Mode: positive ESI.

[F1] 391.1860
**Abundant, >30%** 257.1284 [C15H17N2O2+]; 373.1758 [C20H25N2O5+]; 391.1865 [C20H27N2O6+ (precursor)]
**Less abundant, 5-30%** 149.0233 [C8H5O3+]; 374.1792
**Low abundance, <5%** 242.1051; 258.1320
Call: Ion C20H27N2O6+, likely [M+H]+ of C20H26N2O6; structure open. Estimated probability 0.74. It comes off at 4.1 min.

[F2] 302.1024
**Abundant, >30%** 107.0491 [C7H7O+]; 151.0390 [C8H7O3+]; 152.0706 [C8H10NO2+]
**Less abundant, 5-30%** 122.0600 [C7H8NO+]; 123.0440 [C7H7O2+]; 135.0440 [C8H7O2+]
**Low abundance, <5%** 152.0424; 153.0739
Call: Ion C16H16NO5+, likely [M+H]+ of C16H15NO5; structure open. Estimated probability 0.99. It comes off at 3.0 min.
Ranked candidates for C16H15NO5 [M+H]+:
O=C(Cc1ccc(O)cc1)NC(C(=O)O)c1ccc(O)cc1 (in silico) 0.19
something else 0.81

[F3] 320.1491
**Abundant, >30%** 107.0492 [C7H7O+]; 114.1277 [C7H16N+]; 121.0284 [C7H5O2+]; 121.0648 [C8H9O+]; 149.0597 [C9H9O2+]; 152.0707 [C8H10NO2+]; 197.0960 [C14H13O+]; 198.0760 [C9H12NO4+]; 211.1117 [C15H15O+]; 225.0910 [C15H13O2+]; 239.1066 [C16H15O2+]; 243.1015 [C15H15O3+]; 257.1170 [C16H17O3+]; 260.1281 [C15H18NO3+]; 267.1016 [C17H15O3+]; 284.1280 [C17H18NO3+]; 285.1120 [C17H17O4+]; 302.1387 [C17H20NO4+]; 303.1230 [C17H19O5+]
**Less abundant, 5-30%** 215.1067 [C14H15O2+]; 256.1331 [C16H18NO2+]; 261.1121 [C15H17O4+]
Call: Ion C17H22NO5+, likely [M+H]+ of C17H21NO5; structure open. Estimated probability 0.72. It comes off at 3.3 min.

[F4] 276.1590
**Abundant, >30%** 171.1167 [C13H15+]; 199.1116 [C14H15O+]; 213.1273 [C15H17O+]; 217.1222 [C14H17O2+]; 231.1378 [C15H19O2+]; 241.1221 [C16H17O2+]; 258.1487 [C16H20NO2+]; 259.1327 [C16H19O3+]; 276.1592 [C16H22NO3+ (precursor)]
**Less abundant, 5-30%** 107.0491 [C7H7O+]; 107.0855 [C8H11+]; 119.0855 [C9H11+]; 123.0803; 135.0803 [C9H11O+]; 152.0705 [C8H10NO2+]; 157.1011 [C12H13+]; 175.1117 [C12H15O+]; 181.1010 [C14H13+]; 185.1324 [C14H17+]; 195.1167 [C15H15+]; 195.1377 [C12H19O2+]; 230.1539 [C15H20NO+]
Call: The ion is C16H22NO3+. Estimated probability 1.00. It comes off at 3.8 min.

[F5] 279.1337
**Abundant, >30%** 129.0658 [C5H9N2O2+]; 133.0647 [C9H9O+]
**Less abundant, 5-30%** 101.0709 [C4H9N2O+]; 134.0680; 150.0913 [C9H12NO+]
Call: Ion C14H19N2O4+, likely [M+H]+ of C14H18N2O4; structure open. Class: Carboxylic acids and derivatives. Estimated probability 0.99. It comes off at 3.0 min.
Ranked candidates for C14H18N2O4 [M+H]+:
5-amino-2-[(3,5-dimethylbenzoyl)amino]-5-oxopentanoic acid, Cc1cc(C)cc(C(=O)NC(CCC(N)=O)C(=O)O)c1 (in silico) 0.06
5-amino-2-[(4-ethylbenzoyl)amino]-5-oxopentanoic acid, CCc1ccc(C(=O)NC(CCC(N)=O)C(=O)O)cc1 (in silico) 0.05
something else 0.89

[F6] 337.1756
**Abundant, >30%** 150.0913 [C9H12NO+]; 192.1017 [C11H14NO2+]
**Less abundant, 5-30%** 132.0807 [C9H10N+]; 156.0654 [C7H10NO3+]; 193.1052; 220.0967 [C12H14NO3+]; 319.1650 [C17H23N2O4+]
**Low abundance, <5%** 257.1170 [C16H17O3+]
Call: Ion C17H25N2O5+, likely [M+H]+ of C17H24N2O5; structure open. Estimated probability 0.99. It comes off at 3.4 min.

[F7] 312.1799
**Abundant, >30%** 121.0282 [C7H5O2+]; 152.0704 [C8H10NO2+]; 156.0653 [C7H10NO3+]; 198.0757 [C9H12NO4+]; 199.1113 [C14H15O+]; 217.1220 [C14H17O2+]; 259.1325 [C16H19O3+]
**Less abundant, 5-30%** 107.0490 [C7H7O+]; 123.0802; 154.0860 [C8H12NO2+]; 157.0494 [C7H9O4+]; 171.1166 [C13H15+]; 174.0759 [C7H12NO4+]; 180.0652 [C9H10NO3+]; 181.0492 [C9H9O4+]; 213.1270 [C15H17O+]; 231.1376 [C15H19O2+]; 241.1219 [C16H17O2+]; 258.1485 [C16H20NO2+]; 276.1590 [C16H22NO3+]; 277.1430 [C16H21O4+]; 294.1696 [C16H24NO4+]
Call: The ion is C16H26NO5+. Estimated probability 1.00. It comes off at 3.8 min.

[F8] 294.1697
**Abundant, >30%** 107.0490 [C7H7O+]; 121.0283 [C7H5O2+]; 152.0705 [C8H10NO2+]; 155.0812; 171.1167 [C13H15+]; 180.0653 [C9H10NO3+]; 198.0759 [C9H12NO4+]; 199.1115 [C14H15O+]; 217.1221 [C14H17O2+]; 241.1220 [C16H17O2+]; 259.1326 [C16H19O3+]; 277.1431 [C16H21O4+]; 294.1698 [C16H24NO4+ (precursor)]
**Less abundant, 5-30%** 119.0854 [C9H11+]; 123.0803; 138.0548 [C7H8NO2+]; 154.0861 [C8H12NO2+]; 181.0493 [C9H9O4+]; 213.1272 [C15H17O+]; 231.1377 [C15H19O2+]; 258.1486 [C16H20NO2+]; 276.1591 [C16H22NO3+]
Call: The ion is C16H24NO4+. Estimated probability 1.00. It comes off at 3.8 min.

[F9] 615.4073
**Abundant, >30%** 227.1753 [C12H23N2O2+]; 240.1342 [C11H18N3O3+]; 258.1449 [C11H20N3O4+]; 371.2291 [C17H31N4O5+]
**Less abundant, 5-30%** 199.1805 [C11H23N2O+]; 241.1375; 245.1858 [C12H25N2O3+]; 308.1967 [C16H26N3O3+]; 325.2231; 326.2069 [C16H28N3O4+]; 343.2339 [C16H31N4O4+]; 353.2184; 372.2326; 438.3074; 439.2910 [C22H39N4O5+]; 456.3177 [C22H42N5O5+]; 466.3023 [C23H40N5O5+]
**Low abundance, <5%** 129.1021 [C6H13N2O+]; 201.1233 [C9H17N2O3+]; 213.1230 [C10H17N2O3+]; 296.1970 [C15H26N3O3+]; 411.2960
Call: Ion C29H55N6O8+, likely [M+H]+ of C29H54N6O8; structure open. Class: Carboxylic acids and derivatives. Estimated probability 0.97. It comes off at 4.0 min.

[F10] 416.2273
**Abundant, >30%** 205.1587 [C14H21O+]
**Less abundant, 5-30%** 141.0182 [C6H5O4+]; 149.0962 [C10H13O+]; 206.1620; 416.2274 [C20H34NO8+ (precursor)]
**Low abundance, <5%** 240.1958 [C14H26NO2+]
Call: Ion C20H34NO8+, likely [M+NH4]+ of C20H30O8; structure open. Class: Organooxygen compounds. Estimated probability 0.97. It comes off at 4.0 min.

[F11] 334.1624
**Abundant, >30%** 196.0579 [C7H11NNaO4+]; 334.1624 [C16H25NNaO5+ (precursor)]
**Less abundant, 5-30%** 155.0814; 316.1518 [C16H23NNaO4+]
**Low abundance, <5%** 197.0612; 293.1857; 317.1360 [C16H22NaO5+]
Call: Ion C16H25NNaO5+, likely [M+Na]+ of C16H25NO5; structure open. Estimated probability 0.96. It comes off at 3.8 min.

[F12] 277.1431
**Abundant, >30%** 171.1167 [C13H15+]; 199.1116 [C14H15O+]; 213.1273 [C15H17O+]; 217.1223 [C14H17O2+]; 231.1378 [C15H19O2+]; 241.1221 [C16H17O2+]; 259.1328 [C16H19O3+]; 277.1432 [C16H21O4+ (precursor)]
**Less abundant, 5-30%** 115.0754 [C6H11O2+]; 119.0855 [C9H11+]; 123.0804; 135.0804 [C9H11O+]; 137.0962 [C9H13O+]; 157.1013 [C12H13+]; 181.1010 [C14H13+]; 185.1324 [C14H17+]; 195.1170 [C15H15+]; 195.1378 [C12H19O2+]; 213.9226; 236.9388; 258.1488; 260.1371
Call: The ion is C16H21O4+. Estimated probability 1.00. It comes off at 3.8 min.

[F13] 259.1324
**Abundant, >30%** 199.1115 [C14H15O+]; 241.1220 [C16H17O2+]; 259.1327 [C16H19O3+ (precursor)]
**Less abundant, 5-30%** 119.0854 [C9H11+]; 157.1011 [C12H13+]; 171.1166 [C13H15+]; 173.0962 [C12H13O+]; 181.1009 [C14H13+]; 185.1323 [C14H17+]; 195.1167 [C15H15+]; 197.0959 [C14H13O+]; 200.1147; 213.1272 [C15H17O+]; 217.1223 [C14H17O2+]; 231.1379 [C15H19O2+]; 242.1254
**Low abundance, <5%** 123.0803; 153.0546 [C8H9O3+]; 183.1015 [C10H15O3+]; 215.1063 [C14H15O2+]; 218.1254; 223.1116 [C16H15O+]
Call: The ion is C16H19O3+. Estimated probability 1.00. It comes off at 3.7 min.

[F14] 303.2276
**Abundant, >30%** 114.1277 [C7H16N+]; 128.1433 [C8H18N+]; 303.2276 [C15H31N2O4+ (precursor)]
**Less abundant, 5-30%** 144.1018 [C7H14NO2+]; 190.1073 [C8H16NO4+]
**Low abundance, <5%** 115.1310
Call: Ion C15H31N2O4+, likely [M+H]+ of C15H30N2O4; structure open. Class: Peptidomimetics. Estimated probability 0.99. It comes off at 3.8 min.

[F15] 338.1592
**Abundant, >30%** 107.0491 [C7H7O+]; 121.0648 [C8H9O+]; 123.0804; 149.0597 [C9H9O2+]; 152.0706 [C8H10NO2+]; 165.0910 [C10H13O2+]; 180.0654 [C9H10NO3+]; 198.0759 [C9H12NO4+]; 225.0910 [C15H13O2+]; 267.1013 [C17H15O3+]; 284.1279 [C17H18NO3+]; 285.1117 [C17H17O4+]; 302.1385 [C17H20NO4+]
**Less abundant, 5-30%** 197.0960 [C14H13O+]; 215.1066 [C14H15O2+]; 239.1066 [C16H15O2+]; 243.1014 [C15H15O3+]; 256.1331 [C16H18NO2+]; 257.1170 [C16H17O3+]; 266.1174 [C17H16NO2+]; 275.1277 [C16H19O4+]; 303.1223 [C17H19O5+]
Call: The ion is C17H24NO6+. Estimated probability 1.00. It comes off at 3.1 min.

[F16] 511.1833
**Abundant, >30%** 281.1144 [C14H13N6O+]; 293.1144 [C15H13N6O+]; 511.1834 [C26H23N8O4+ (precursor)]
**Less abundant, 5-30%** 282.1183; 294.1213 [C12H16N5O4+]; 483.1890 [C25H23N8O3+]
**Low abundance, <5%** 231.0762 [C12H11N2O3+]
Call: Ion C26H23N8O4+, likely [M+H]+ of C26H22N8O4; structure open. Class: Indoles and derivatives. Estimated probability 0.98. It comes off at 3.9 min.
Ranked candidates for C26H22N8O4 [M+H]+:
Guanitrypmycin A2-1, Cn1c(C23CC4C(=O)NC(=Cc5ccc(O)cc5)C(=O)N4C2Nc2ccccc23)nc2c(=O)[nH]c(N)nc21 0.50
something else 0.50

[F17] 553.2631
**Abundant, >30%** 553.2629 [C27H38N4NaO7+ (precursor)]
**Less abundant, 5-30%** 456.2101 [C22H31N3NaO6+]
**Low abundance, <5%** 120.0808 [C8H10N+]; 235.1048; 242.0845; 259.1110 [C19H15O+]; 260.0901 [C12H15NNaO4+]; 277.1214; 313.1525 [C16H22N2NaO3+]; 341.1463; 359.1575; 440.2157; 457.2137; 535.2544 [C27H36N4NaO6+]
Call: Ion C27H38N4NaO7+, likely [M+Na]+ of C27H38N4O7; structure open. Estimated probability 0.99. It comes off at 3.4 min.

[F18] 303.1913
**Abundant, >30%** 158.1175 [C8H16NO2+]
**Less abundant, 5-30%** 116.1069 [C6H14NO+]; 159.1208; 186.1124 [C9H16NO3+]; 198.1487 [C11H20NO2+]; 257.1857 [C13H25N2O3+]; 285.1807 [C14H25N2O4+]
Call: Ion C14H27N2O5+, likely [M+H]+ of C14H26N2O5; structure open. Class: Carboxylic acids and derivatives. Estimated probability 0.99. It comes off at 3.2 min.

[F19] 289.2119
**Abundant, >30%** 100.1120 [C6H14N+]; 114.1277 [C7H16N+]; 289.2120 [C14H29N2O4+ (precursor)]
**Less abundant, 5-30%** 130.0862 [C6H12NO2+]; 144.1019 [C7H14NO2+]; 190.1073 [C8H16NO4+]
**Low abundance, <5%** 115.1310; 169.0859
Call: Ion C14H29N2O4+, likely [M+H]+ of C14H28N2O4; structure open. Estimated probability 0.98. It comes off at 3.4 min.
Ranked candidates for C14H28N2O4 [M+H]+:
valinoctin B, CCC(C)CCC(N)C(O)C(=O)NC(C(=O)O)C(C)C 0.08
CCCCCCC(N)C(O)C(=O)NC(C(=O)O)C(C)C (in silico) 0.04
something else 0.88

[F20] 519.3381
**Abundant, >30%** 114.1277 [C7H16N+]; 249.1443 [C10H21N2O5+]
**Less abundant, 5-30%** 102.0913 [C5H12NO+]; 175.0713 [C6H11N2O4+]; 214.1072 [C10H16NO4+]; 231.1338 [C10H19N2O4+]; 271.2014 [C14H27N2O3+]; 287.1600 [C13H23N2O5+]; 388.2078 [C17H30N3O7+]; 400.2804 [C20H38N3O5+]; 501.3276 [C24H45N4O7+]; 519.3384 [C24H47N4O8+ (precursor)]
**Low abundance, <5%** 120.0654 [C4H10NO3+]; 213.1230 [C10H17N2O3+]; 250.1479; 483.3180 [C24H43N4O6+]
Call: Ion C24H47N4O8+, likely [M+H]+ of C24H46N4O8; structure open. Estimated probability 1.00. It comes off at 3.3 min.

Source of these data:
Source: Streptomyces sp.
MS platform: Q Exactive
Preparation in this study: Strains grown 14 days at 28 C on solid ISP-2 in 96-deep-well plates, extracted with methanol by sonication, dried, redissolved in 50% methanol. Kinetex C18 UHPLC, Q Exactive, positive mode DDA.
Time: 14 days
Extract: methanol
Method: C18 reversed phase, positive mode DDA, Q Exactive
Medium: ISP-2 agar
Material: culture extract
Title: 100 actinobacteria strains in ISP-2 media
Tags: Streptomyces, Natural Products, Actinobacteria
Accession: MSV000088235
